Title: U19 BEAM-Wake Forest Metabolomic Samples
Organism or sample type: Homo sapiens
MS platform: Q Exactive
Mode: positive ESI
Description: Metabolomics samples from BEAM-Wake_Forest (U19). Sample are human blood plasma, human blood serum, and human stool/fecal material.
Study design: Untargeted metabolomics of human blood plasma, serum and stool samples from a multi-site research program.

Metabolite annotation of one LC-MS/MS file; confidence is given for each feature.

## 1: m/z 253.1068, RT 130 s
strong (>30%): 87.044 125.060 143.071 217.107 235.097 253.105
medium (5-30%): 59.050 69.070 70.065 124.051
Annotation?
Level 4: C13H16O5 | [M+H]+.
Peak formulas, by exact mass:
- 253.105: precursor
- 235.097: C13H15O4+ (loss of H2O)
- 143.071: C7H11O3+
- 125.060: C7H9O2+
- 87.044: C4H7O2+
- 69.070: C5H9+
- 59.050: C3H7O+

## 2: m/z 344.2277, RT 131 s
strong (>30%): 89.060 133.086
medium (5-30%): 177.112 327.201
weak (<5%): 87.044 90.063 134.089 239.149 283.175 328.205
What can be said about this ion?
heptaethylene glycol, OCCOCCOCCOCCOCCOCCOCCO or a close isomer (C14H30O8, [M+NH4]+).
Peak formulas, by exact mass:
- 327.201: C14H31O8+ (loss of NH3)
- 177.112: C8H17O4+
- 133.086: C6H13O3+
- 89.060: C4H9O2+
Possible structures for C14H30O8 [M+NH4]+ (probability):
- heptaethylene glycol, OCCOCCOCCOCCOCCOCCOCCO 0.48
- not listed 0.52

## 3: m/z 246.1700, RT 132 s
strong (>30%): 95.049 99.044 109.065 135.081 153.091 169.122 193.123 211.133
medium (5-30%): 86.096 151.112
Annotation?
Ion formula C12H24NO4+; adduct and structure open.
Peak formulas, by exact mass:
- 211.133: C12H19O3+ (loss of H2O + NH3)
- 193.123: C12H17O2+ (loss of 2 H2O + NH3)
- 169.122: C10H17O2+ (loss of C2H7NO2)
- 153.091: C9H13O2+ (loss of C3H11NO2)
- 151.112: C10H15O+ (loss of C2H9NO3)
- 135.081: C9H11O+
- 109.065: C7H9O+
- 99.044: C5H7O2+
- 95.049: C6H7O+

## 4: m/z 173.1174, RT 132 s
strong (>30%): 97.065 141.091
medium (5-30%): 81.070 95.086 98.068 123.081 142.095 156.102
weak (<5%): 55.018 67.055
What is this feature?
Ion formula C9H17O3+; adduct and structure open.
Peak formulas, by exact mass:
- 141.091: C8H13O2+ (loss of CH4O)
- 123.081: C8H11O+ (loss of CH6O2)
- 97.065: C6H9O+ (loss of C3H8O2)
- 95.086: C7H11+ (loss of C2H6O3)
- 81.070: C6H9+ (loss of C3H8O3)

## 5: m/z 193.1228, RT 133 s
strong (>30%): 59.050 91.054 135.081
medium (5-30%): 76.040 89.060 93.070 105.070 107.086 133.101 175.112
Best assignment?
Ion formula C12H17O2+; adduct and structure open.
Peak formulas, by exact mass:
- 175.112: C12H15O+ (loss of H2O)
- 135.081: C9H11O+ (loss of C3H6O)
- 133.101: C10H13+ (loss of C2H4O2)
- 107.086: C8H11+ (loss of C4H6O2)
- 105.070: C8H9+ (loss of C4H8O2)
- 93.070: C7H9+
- 91.054: C7H7+
- 59.050: C3H7O+

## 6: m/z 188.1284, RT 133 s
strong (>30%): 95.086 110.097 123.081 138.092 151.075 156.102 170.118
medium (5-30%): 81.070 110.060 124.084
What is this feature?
C9H18NO3+; most likely C9H17NO3 as [M+H]+. No structure assigned.
Peak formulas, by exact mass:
- 170.118: C9H16NO2+ (loss of H2O)
- 156.102: C8H14NO2+ (loss of CH4O)
- 138.092: C8H12NO+ (loss of CH6O2)
- 123.081: C8H11O+ (loss of CH7NO2)
- 110.097: C7H12N+ (loss of C2H6O3)
- 110.060: C6H8NO+ (loss of C3H10O2)
- 95.086: C7H11+ (loss of C2H7NO3)
- 81.070: C6H9+

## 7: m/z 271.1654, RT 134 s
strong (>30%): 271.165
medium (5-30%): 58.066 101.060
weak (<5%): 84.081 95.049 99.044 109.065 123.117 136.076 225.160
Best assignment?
Tentative composition C13H23N2O4+.
Peak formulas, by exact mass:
- 271.165: precursor
- 225.160: C12H21N2O2+ (loss of CH2O2)
- 136.076: C8H10NO+
- 123.117: C9H15+
- 109.065: C7H9O+
- 101.060: C5H9O2+
- 99.044: C5H7O2+
- 95.049: C6H7O+
- 84.081: C5H10N+
- 58.066: C3H8N+

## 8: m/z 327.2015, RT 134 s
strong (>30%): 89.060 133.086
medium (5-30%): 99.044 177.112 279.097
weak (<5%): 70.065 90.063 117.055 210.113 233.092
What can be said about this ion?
Best structure, with high confidence: heptaethylene glycol, OCCOCCOCCOCCOCCOCCOCCO (C14H30O8, [M+H]+). Class: Organooxygen compounds.
Peak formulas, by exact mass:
- 177.112: C8H17O4+ (piece *CCOCCOCCOCCO)
- 133.086: C6H13O3+ (piece *CCOCCOCCO)
- 99.044: C5H7O2+
- 89.060: C4H9O2+ (piece *CCOCCO)
Possible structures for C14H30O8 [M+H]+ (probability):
- heptaethylene glycol, OCCOCCOCCOCCOCCOCCOCCO 0.96
- not listed 0.04

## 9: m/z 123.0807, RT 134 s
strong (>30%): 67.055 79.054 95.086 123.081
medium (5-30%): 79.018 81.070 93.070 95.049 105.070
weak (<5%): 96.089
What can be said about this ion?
Ion formula C8H11O+; adduct and structure open.
Peak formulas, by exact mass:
- 123.081: precursor
- 105.070: C8H9+ (loss of H2O)
- 95.086: C7H11+ (loss of CO)
- 95.049: C6H7O+ (loss of C2H4)
- 93.070: C7H9+ (loss of CH2O)
- 81.070: C6H9+ (loss of C2H2O)
- 79.054: C6H7+ (loss of C2H4O)
- 79.018: C5H3O+ (loss of C3H8)
- 67.055: C5H7+ (loss of C3H4O)

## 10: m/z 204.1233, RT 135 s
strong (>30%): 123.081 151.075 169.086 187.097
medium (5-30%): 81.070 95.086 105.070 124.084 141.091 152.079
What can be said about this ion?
Ion formula C9H18NO4+; adduct and structure open.
Peak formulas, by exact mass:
- 187.097: C9H15O4+ (loss of NH3)
- 169.086: C9H13O3+ (loss of H2O + NH3)
- 151.075: C9H11O2+ (loss of 2 H2O + NH3)
- 141.091: C8H13O2+ (loss of CH5NO2)
- 123.081: C8H11O+ (loss of CH7NO3)
- 105.070: C8H9+ (loss of CH9NO4)
- 95.086: C7H11+
- 81.070: C6H9+

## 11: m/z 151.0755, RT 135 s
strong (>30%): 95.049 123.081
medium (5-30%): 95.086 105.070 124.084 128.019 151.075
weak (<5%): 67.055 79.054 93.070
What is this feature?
Ion formula C9H11O2+; adduct and structure open.
Peak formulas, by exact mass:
- 151.075: precursor
- 123.081: C8H11O+ (loss of CO)
- 105.070: C8H9+ (loss of CH2O2)
- 95.086: C7H11+ (loss of C2O2)
- 95.049: C6H7O+ (loss of C3H4O)
- 79.054: C6H7+ (loss of C3H4O2)
- 67.055: C5H7+ (loss of C4H4O2)

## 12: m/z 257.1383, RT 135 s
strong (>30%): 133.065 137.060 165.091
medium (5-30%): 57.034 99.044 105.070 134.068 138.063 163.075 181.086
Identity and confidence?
Ion formula C13H21O5+; adduct and structure open.
Peak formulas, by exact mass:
- 181.086: C10H13O3+ (loss of C3H8O2)
- 165.091: C10H13O2+ (loss of C3H8O3)
- 163.075: C10H11O2+ (loss of C3H10O3)
- 137.060: C8H9O2+
- 133.065: C9H9O+
- 105.070: C8H9+
- 99.044: C5H7O2+
- 57.034: C3H5O+

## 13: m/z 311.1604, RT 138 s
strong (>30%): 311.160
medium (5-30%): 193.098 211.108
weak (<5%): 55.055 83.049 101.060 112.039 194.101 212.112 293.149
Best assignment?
Tentative composition C15H23N2O5+.
Peak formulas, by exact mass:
- 311.160: precursor
- 293.149: C15H21N2O4+ (loss of H2O)
- 211.108: C10H15N2O3+
- 193.098: C10H13N2O2+
- 112.039: C5H6NO2+
- 101.060: C5H9O2+
- 83.049: C5H7O+
- 55.055: C4H7+
Possible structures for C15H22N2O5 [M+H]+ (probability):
- 5-[[3-(4-carboxybutoxy)-2-pyridinyl]amino]pentanoic acid, O=C(O)CCCCNc1ncccc1OCCCCC(=O)O 0.31
- O=C(O)CCCCN(CCCCC(=O)O)c1ncccc1O (in silico) 0.03
- not listed 0.66

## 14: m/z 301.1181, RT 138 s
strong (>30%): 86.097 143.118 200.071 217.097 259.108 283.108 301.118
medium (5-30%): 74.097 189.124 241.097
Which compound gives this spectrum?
Ion formula C16H17N2O4+; adduct and structure open.
Peak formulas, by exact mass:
- 301.118: precursor
- 283.108: C16H15N2O3+ (loss of H2O)
- 259.108: C14H15N2O3+ (loss of C2H2O)
- 241.097: C14H13N2O2+ (loss of C2H4O2)
- 217.097: C12H13N2O2+ (loss of C4H4O2)
- 200.071: C12H10NO2+

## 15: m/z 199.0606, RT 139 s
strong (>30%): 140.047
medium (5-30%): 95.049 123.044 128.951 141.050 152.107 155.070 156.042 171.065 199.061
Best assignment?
C9H11O5+; most likely C9H10O5 as [M+H]+. No structure assigned.
Peak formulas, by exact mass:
- 199.061: precursor
- 171.065: C8H11O4+ (loss of CO)
- 155.070: C8H11O3+ (loss of CO2)
- 140.047: C7H8O3+•
- 123.044: C7H7O2+ (loss of C2H4O3)
- 95.049: C6H7O+
Possible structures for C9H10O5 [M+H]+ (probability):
- Syringic acid, COc1cc(C(=O)O)cc(OC)c1O 0.30
- 3-Hydroxy-4,5-dimethoxybenzoic acid, COc1cc(C(=O)O)cc(O)c1OC 0.24
- not listed 0.46

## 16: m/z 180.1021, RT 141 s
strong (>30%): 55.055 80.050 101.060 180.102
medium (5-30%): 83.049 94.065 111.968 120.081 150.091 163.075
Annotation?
Ion formula C10H14NO2+; adduct and structure open.
Peak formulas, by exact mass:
- 180.102: precursor
- 163.075: C10H11O2+ (loss of NH3)
- 150.091: C9H12NO+ (loss of CH2O)
- 120.081: C8H10N+ (loss of C2H4O2)
- 101.060: C5H9O2+ (loss of C5H5N)
- 94.065: C6H8N+ (loss of C4H6O2)
- 83.049: C5H7O+ (loss of C5H7NO)
- 80.050: C5H6N+
- 55.055: C4H7+

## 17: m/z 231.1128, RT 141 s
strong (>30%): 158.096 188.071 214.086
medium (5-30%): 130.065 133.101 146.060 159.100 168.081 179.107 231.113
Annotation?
[M+H]+ of C13H14N2O2. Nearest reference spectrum Tetrahydroharman-3-carboxylic acid, C1c2c([nH]c3ccccc23)C(C)NC1C(=O)O; the fit is partial, so an isomer is as likely.
Peak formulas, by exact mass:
- 231.113: precursor
- 214.086: C13H12NO2+ (loss of NH3)
- 188.071: C11H10NO2+ (loss of C2H5N)
- 168.081: C12H10N+ (loss of CH5NO2)
- 158.096: C11H12N+ (loss of C2H3NO2)
- 146.060: C9H8NO+ (loss of C4H7NO)
- 130.065: C9H8N+

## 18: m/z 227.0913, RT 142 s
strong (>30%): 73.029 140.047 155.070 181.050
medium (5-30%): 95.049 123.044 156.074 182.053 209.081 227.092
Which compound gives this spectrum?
C11H15O5+; most likely C11H14O5 as [M+H]+. No structure assigned.
Peak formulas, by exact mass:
- 227.092: precursor
- 209.081: C11H13O4+ (loss of H2O)
- 181.050: C9H9O4+ (loss of C2H6O)
- 155.070: C8H11O3+ (loss of C3H4O2)
- 140.047: C7H8O3+•
- 123.044: C7H7O2+
- 95.049: C6H7O+
- 73.029: C3H5O2+
Possible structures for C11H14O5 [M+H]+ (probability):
- COc1cc(C(=O)CCO)cc(OC)c1O 0.44
- COc1cc(C(=O)CCO)cc(CO)c1O 0.03
- not listed 0.53

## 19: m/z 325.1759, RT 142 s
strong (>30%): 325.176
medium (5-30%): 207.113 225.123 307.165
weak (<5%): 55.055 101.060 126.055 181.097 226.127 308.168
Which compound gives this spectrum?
Ion formula C16H25N2O5+; adduct and structure open. This ion alone may not settle the call.
Peak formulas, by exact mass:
- 325.176: precursor
- 307.165: C16H23N2O4+ (loss of H2O)
- 225.123: C11H17N2O3+
- 207.113: C11H15N2O2+
- 181.097: C9H13N2O2+
- 126.055: C6H8NO2+
- 101.060: C5H9O2+
- 55.055: C4H7+

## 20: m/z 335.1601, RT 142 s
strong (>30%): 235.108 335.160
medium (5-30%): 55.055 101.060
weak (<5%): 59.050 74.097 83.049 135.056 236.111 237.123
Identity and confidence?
Tentative composition C17H23N2O5+. This ion alone may not settle the call.
Peak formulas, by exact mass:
- 335.160: precursor
- 237.123: C12H17N2O3+ (loss of C5H6O2)
- 235.108: C12H15N2O3+
- 135.056: C7H7N2O+
- 101.060: C5H9O2+
- 83.049: C5H7O+
- 55.055: C4H7+

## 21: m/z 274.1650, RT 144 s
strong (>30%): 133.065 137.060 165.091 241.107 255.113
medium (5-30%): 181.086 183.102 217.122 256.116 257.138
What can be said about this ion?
C13H24NO5+; most likely C13H20O5 as [M+NH4]+. No structure assigned.
Peak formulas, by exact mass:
- 257.138: C13H21O5+ (loss of NH3)
- 183.102: C10H15O3+ (loss of C3H9NO2)
- 181.086: C10H13O3+ (loss of C3H11NO2)
- 165.091: C10H13O2+
- 137.060: C8H9O2+
- 133.065: C9H9O+
Possible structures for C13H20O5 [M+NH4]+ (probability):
- 2-[4-(3-Hydroxypropyl)-2-methoxyphenoxy]-1,3-propanediol, COc1cc(CCCO)ccc1OC(CO)CO 0.11
- not listed 0.89

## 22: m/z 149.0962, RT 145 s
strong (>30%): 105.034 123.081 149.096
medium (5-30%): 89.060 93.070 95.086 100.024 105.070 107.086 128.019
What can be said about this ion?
Ion formula C10H13O+; adduct and structure open.
Peak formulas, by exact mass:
- 149.096: precursor
- 123.081: C8H11O+ (loss of C2H2)
- 107.086: C8H11+ (loss of C2H2O)
- 105.070: C8H9+ (loss of C2H4O)
- 105.034: C7H5O+ (loss of C3H8)
- 95.086: C7H11+ (loss of C3H2O)
- 93.070: C7H9+ (loss of C3H4O)

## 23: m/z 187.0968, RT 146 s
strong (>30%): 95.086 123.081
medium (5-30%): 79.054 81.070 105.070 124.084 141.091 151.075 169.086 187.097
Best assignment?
Ion formula C9H15O4+; adduct and structure open.
Peak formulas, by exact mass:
- 187.097: precursor
- 169.086: C9H13O3+ (loss of H2O)
- 151.075: C9H11O2+ (loss of 2 H2O)
- 141.091: C8H13O2+ (loss of CH2O2)
- 123.081: C8H11O+ (loss of CH2O2 + H2O)
- 105.070: C8H9+ (loss of CH6O4)
- 95.086: C7H11+ (loss of C2H4O4)
- 81.070: C6H9+
- 79.054: C6H7+

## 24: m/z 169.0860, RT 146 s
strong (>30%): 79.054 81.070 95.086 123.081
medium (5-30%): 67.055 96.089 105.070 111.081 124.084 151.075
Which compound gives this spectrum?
Ion formula C9H13O3+; adduct and structure open.
Peak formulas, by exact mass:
- 151.075: C9H11O2+ (loss of H2O)
- 123.081: C8H11O+ (loss of CH2O2)
- 111.081: C7H11O+ (loss of C2H2O2)
- 105.070: C8H9+ (loss of CH2O2 + H2O)
- 95.086: C7H11+ (loss of C2H2O3)
- 81.070: C6H9+ (loss of C3H4O3)
- 79.054: C6H7+ (loss of C3H6O3)
- 67.055: C5H7+

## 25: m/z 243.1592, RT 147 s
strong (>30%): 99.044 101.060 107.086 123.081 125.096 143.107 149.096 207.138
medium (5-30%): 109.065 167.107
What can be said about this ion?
C13H23O4+; most likely C13H22O4 as [M+H]+. No structure assigned.
Peak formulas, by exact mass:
- 207.138: C13H19O2+ (loss of 2 H2O)
- 167.107: C10H15O2+ (loss of C3H8O2)
- 149.096: C10H13O+ (loss of C3H10O3)
- 143.107: C8H15O2+
- 125.096: C8H13O+
- 123.081: C8H11O+
- 109.065: C7H9O+
- 107.086: C8H11+
- 101.060: C5H9O2+
- 99.044: C5H7O2+

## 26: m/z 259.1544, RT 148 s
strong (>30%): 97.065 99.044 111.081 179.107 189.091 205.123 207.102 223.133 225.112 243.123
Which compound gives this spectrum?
Ion formula C13H23O5+; adduct and structure open.
Peak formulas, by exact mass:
- 243.123: C12H19O5+ (loss of CH4)
- 225.112: C12H17O4+ (loss of CH6O)
- 223.133: C13H19O3+ (loss of 2 H2O)
- 207.102: C12H15O3+ (loss of CH8O2)
- 205.123: C13H17O2+ (loss of 3 H2O)
- 189.091: C12H13O2+ (loss of CH10O3)
- 179.107: C11H15O2+ (loss of C2H8O3)
- 111.081: C7H11O+
- 99.044: C5H7O2+
- 97.065: C6H9O+

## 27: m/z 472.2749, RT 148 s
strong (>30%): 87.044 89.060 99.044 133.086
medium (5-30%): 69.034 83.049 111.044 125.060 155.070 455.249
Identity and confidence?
C20H42NO11+; most likely C20H38O11 as [M+NH4]+. No structure assigned.
Peak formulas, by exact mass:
- 455.249: C20H39O11+ (loss of NH3)
- 155.070: C8H11O3+
- 133.086: C6H13O3+
- 125.060: C7H9O2+
- 111.044: C6H7O2+
- 99.044: C5H7O2+
- 89.060: C4H9O2+
- 87.044: C4H7O2+
- 83.049: C5H7O+
- 69.034: C4H5O+
Possible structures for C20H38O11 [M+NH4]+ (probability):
- OCCOCCOCCOCCOC1COC2C(OCCOCCOCCO)COC12 (in silico) 0.12
- OCCOCCOCCOCCOC=COC=COCCOCCOCCOCCO (in silico) 0.03
- not listed 0.85

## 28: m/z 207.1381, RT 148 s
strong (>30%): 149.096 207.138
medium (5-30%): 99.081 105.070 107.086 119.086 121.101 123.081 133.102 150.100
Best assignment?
Ion formula C13H19O2+; adduct and structure open. May be an in-source fragment of 25.
Peak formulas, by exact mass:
- 207.138: precursor
- 149.096: C10H13O+ (loss of C3H6O)
- 133.102: C10H13+ (loss of C3H6O2)
- 123.081: C8H11O+ (loss of C5H8O)
- 121.101: C9H13+ (loss of C4H6O2)
- 119.086: C9H11+ (loss of C4H8O2)
- 107.086: C8H11+
- 105.070: C8H9+
- 99.081: C6H11O+

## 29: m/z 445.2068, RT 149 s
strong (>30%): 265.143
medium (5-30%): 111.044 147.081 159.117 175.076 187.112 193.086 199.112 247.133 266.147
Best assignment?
[M+H]+ of C21H32O10; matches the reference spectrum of C1C(OC2OC(CO)C(O)C(O)C2O)CC2(C)COC1(C)C2(O)C=CC(C)=CC(=O)O. A positional isomer or stereoisomer could give the same spectrum.
Peak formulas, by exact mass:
- 265.143: C15H21O4+
- 247.133: C15H19O3+
- 199.112: C14H15O+
- 193.086: C11H13O3+
- 187.112: C13H15O+
- 175.076: C11H11O2+
- 159.117: C12H15+
- 147.081: C10H11O+
- 111.044: C6H7O2+

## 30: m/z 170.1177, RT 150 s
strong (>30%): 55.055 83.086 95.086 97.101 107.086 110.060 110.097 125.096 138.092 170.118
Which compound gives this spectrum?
Ion formula C9H16NO2+; adduct and structure open.
Peak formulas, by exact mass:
- 170.118: precursor
- 138.092: C8H12NO+ (loss of CH4O)
- 125.096: C8H13O+ (loss of CH3NO)
- 110.097: C7H12N+ (loss of C2H4O2)
- 110.060: C6H8NO+ (loss of C3H8O)
- 107.086: C8H11+ (loss of CH5NO2)
- 97.101: C7H13+ (loss of C2H3NO2)
- 95.086: C7H11+ (loss of C2H5NO2)
- 83.086: C6H11+ (loss of C3H5NO2)
- 55.055: C4H7+
